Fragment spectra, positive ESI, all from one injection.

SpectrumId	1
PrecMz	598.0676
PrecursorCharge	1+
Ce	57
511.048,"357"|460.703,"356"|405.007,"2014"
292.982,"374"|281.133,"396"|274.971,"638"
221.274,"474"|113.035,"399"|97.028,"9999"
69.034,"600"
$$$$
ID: Likely formula C15H22N2O18P2 ([M+NH4]+, ion C15H26N3O18P2+). Class: Pyrimidine nucleotides. Elutes at 10.3 min.
Fragment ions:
  69.034 = C4H5O+
  97.028 = C5H5O2+
  274.971 = C5H9O9P2+
  405.007 = C10H14O15P+
Chance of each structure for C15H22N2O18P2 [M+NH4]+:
  Uridine 5'-diphosphoglucuronic acid, O=C(O)C1OC(OP(=O)(O)OP(=O)(O)OCC2OC(n3ccc(=O)[nH]c3=O)C(O)C2O)C(O)C(O)C1O 0.30
  O=CC(O)C(O)C(O)C(O)C(=O)OP(=O)(OCC1OC(n2ccc(=O)[nH]c2=O)C(O)C1O)OP(=O)(O)O 0.07
  O=C(O)C1OC(OC2C(COP(=O)(O)OP(=O)(O)O)OC(n3ccc(=O)[nH]c3=O)C2O)C(O)C(O)C1O 0.06
  O=C(O)C1OC(O)C(OP(=O)(O)OP(=O)(O)OCC2OC(n3ccc(=O)[nH]c3=O)C(O)C2O)C(O)C1O 0.05
  other 0.52

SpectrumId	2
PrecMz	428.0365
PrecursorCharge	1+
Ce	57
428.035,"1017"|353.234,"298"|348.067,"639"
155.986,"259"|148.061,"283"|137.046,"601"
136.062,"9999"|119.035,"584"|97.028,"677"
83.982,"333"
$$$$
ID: Level 2: Adenosine 5'-diphosphate | C10H15N5O10P2 | [M+H]+ | Nc1ncnc2c1ncn2C1OC(COP(=O)(O)OP(=O)(O)O)C(O)C1O Ambiguous: Adenosine 3',5'-diphosphate (Nc1ncnc2c1ncn2C1OC(COP(=O)(O)O)C(OP(=O)(O)O)C1O) fits too. (Nucleosides, nucleotides, and analogues / Purine nucleotides). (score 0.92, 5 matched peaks). Elutes at 10.2 min.
Fragment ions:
  97.028 = C5H5O2+
  119.035 = C5H3N4+
  136.062 = C5H6N5+
  137.046 = C5H5N4O+
  148.061 = C5H10NO4+
  428.035 = C10H16N5O10P2+ (precursor)

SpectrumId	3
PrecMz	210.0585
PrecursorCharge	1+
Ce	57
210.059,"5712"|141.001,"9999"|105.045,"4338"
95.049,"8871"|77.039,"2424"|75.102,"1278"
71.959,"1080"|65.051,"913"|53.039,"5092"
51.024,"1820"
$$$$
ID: Composition C10H12NO2S+; not identified further. Class: Benzene and substituted derivatives. Elutes at 11.1 min.
Fragment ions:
  51.024 = C4H3+
  53.039 = C4H5+
  77.039 = C6H5+
  95.049 = C6H7O+
  141.001 = C6H5O2S+ (loss of C4H7N)
  210.059 = C10H12NO2S+ (precursor)

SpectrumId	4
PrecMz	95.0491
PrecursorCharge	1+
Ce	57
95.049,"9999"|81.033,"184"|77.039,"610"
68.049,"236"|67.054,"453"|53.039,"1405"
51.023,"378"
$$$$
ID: Composition C6H7O+; not identified further. Elutes at 11.7 min.
Fragment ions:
  51.023 = C4H3+ (loss of C2H4O)
  53.039 = C4H5+ (loss of C2H2O)
  67.054 = C5H7+ (loss of CO)
  77.039 = C6H5+ (loss of H2O)
  81.033 = C5H5O+ (loss of CH2)
  95.049 = C6H7O+ (precursor)

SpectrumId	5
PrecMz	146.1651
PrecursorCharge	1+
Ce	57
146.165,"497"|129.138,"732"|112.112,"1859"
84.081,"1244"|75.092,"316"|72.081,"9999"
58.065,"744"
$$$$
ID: [M+H]+ of spermidine (C7H19N3); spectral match. C(CN)CCNCCCN. Compound class: Organonitrogen compounds. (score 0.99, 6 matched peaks). Elutes at 10.5 min.
Fragment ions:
  58.065 = C3H8N+ (loss of C4H12N2)
  72.081 = C4H10N+ (*CCCCN)
  75.092 = C3H11N2+ (loss of C4H9N)
  129.138 = C7H17N2+ (loss of NH3)
  146.165 = C7H20N3+ (precursor)

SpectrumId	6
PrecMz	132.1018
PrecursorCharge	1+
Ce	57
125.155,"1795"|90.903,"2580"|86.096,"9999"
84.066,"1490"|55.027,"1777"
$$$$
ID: Likely formula C6H13NO2 ([M+H]+, ion C6H14NO2+). Class: Carboxylic acids and derivatives. Elutes at 10.6 min.
Fragment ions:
  86.096 = C5H12N+ (loss of CH2O2)
Chance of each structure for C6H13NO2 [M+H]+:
  Isoleucine, CCC(C)C(N)C(=O)O 0.27
  Leucine, CC(C)CC(N)C(=O)O 0.03
  other 0.70

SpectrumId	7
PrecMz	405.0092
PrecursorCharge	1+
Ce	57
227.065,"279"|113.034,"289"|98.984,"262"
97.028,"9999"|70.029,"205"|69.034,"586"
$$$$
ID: Uridine 5'-diphosphate, C9H14N2O12P2, [M+H]+, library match (level 2). SMILES C1(COP(=O)(O)OP(=O)(O)O)OC(n2ccc(=O)[nH]c2=O)C(O)C1O. (Nucleosides, nucleotides, and analogues / Pyrimidine nucleotides). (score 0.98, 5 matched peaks) Possibly an in-source product of scan 1. Elutes at 10.3 min.
Fragment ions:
  69.034 = C4H5O+
  97.028 = C5H5O2+
  98.984 = H4O4P+
  113.034 = C4H5N2O2+ (*n1ccc(=O)[nH]c1=O)

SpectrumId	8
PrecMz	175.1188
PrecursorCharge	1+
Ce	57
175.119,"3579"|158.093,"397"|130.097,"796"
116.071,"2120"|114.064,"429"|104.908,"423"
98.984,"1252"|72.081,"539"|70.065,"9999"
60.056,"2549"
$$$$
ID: [M+H]+ of Arginine (C6H14N4O2); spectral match. N=C(N)NCCCC(N)C(=O)O Stereochemistry is not determined. (Organic acids and derivatives / Carboxylic acids and derivatives). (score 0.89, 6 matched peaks). Elutes at 9.5 min.
Fragment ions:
  70.065 = C4H8N+
  72.081 = C4H10N+
  116.071 = C5H10NO2+ (*CCCC(N)C(=O)O)
  130.097 = C5H12N3O+ (loss of CH3NO)
  158.093 = C6H12N3O2+ (loss of NH3)
  175.119 = C6H15N4O2+ (precursor)

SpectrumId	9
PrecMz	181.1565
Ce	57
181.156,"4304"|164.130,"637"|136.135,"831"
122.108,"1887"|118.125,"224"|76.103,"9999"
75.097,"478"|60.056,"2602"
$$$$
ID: No confident match or formula. Elutes at 9.5 min.

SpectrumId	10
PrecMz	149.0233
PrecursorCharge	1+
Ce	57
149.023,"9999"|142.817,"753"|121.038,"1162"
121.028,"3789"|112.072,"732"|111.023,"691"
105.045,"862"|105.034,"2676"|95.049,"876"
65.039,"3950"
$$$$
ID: Composition C8H5O3+; not identified further. Possibly formed in the source. Elutes at 9.7 min.
Fragment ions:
  65.039 = C5H5+ (loss of C3O3)
  105.034 = C7H5O+ (loss of CO2)
  121.028 = C7H5O2+ (loss of CO)
  149.023 = C8H5O3+ (precursor)

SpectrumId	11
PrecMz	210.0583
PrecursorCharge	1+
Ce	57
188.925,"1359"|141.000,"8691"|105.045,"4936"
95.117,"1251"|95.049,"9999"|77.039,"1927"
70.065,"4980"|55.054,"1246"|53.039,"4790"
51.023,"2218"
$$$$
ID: Composition C10H12NO2S+; not identified further. Class: Benzene and substituted derivatives. Elutes at 9.6 min.
Fragment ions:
  51.023 = C4H3+
  53.039 = C4H5+
  55.054 = C4H7+
  70.065 = C4H8N+
  77.039 = C6H5+
  95.049 = C6H7O+
  141.000 = C6H5O2S+ (loss of C4H7N)
Chance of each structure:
  1-(benzenesulfonyl)pyrrolidin-2-ol, O=S(=O)(c1ccccc1)N1CCCC1O as [M+H-H2O]+ 0.30
  1-(benzenesulfonyl)-2,5-dihydropyrrole, O=S(=O)(c1ccccc1)N1CC=CC1 as [M+H]+ 0.13
  other 0.57

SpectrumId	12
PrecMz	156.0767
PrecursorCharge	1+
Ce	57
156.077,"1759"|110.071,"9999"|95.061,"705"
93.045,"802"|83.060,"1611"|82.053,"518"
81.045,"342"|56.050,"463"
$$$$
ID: Level 2: histidine | C6H9N3O2 | [M+H]+ | NC(Cc1cnc[nH]1)C(=O)O. Class: Organic acids and derivatives / Carboxylic acids and derivatives. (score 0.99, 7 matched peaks). Elutes at 9.4 min.
Fragment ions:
  56.050 = C3H6N+
  81.045 = C4H5N2+ (*Cc1cnc[nH]1)
  83.060 = C4H7N2+ (*Cc1cnc[nH]1)
  93.045 = C5H5N2+ (loss of CH5NO2)
  95.061 = C5H7N2+ (loss of CH3NO2)
  110.071 = C5H8N3+ histidine immonium
  156.077 = C6H10N3O2+ (precursor)

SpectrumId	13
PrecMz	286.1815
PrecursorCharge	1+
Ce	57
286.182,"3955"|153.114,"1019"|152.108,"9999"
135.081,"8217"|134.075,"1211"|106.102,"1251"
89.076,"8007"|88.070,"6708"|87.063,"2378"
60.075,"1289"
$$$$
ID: No annotation. Elutes at 9.6 min.

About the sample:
Instrument: Thermo Q Exactive HF hybrid Orbitrap
Run type: blank
Project: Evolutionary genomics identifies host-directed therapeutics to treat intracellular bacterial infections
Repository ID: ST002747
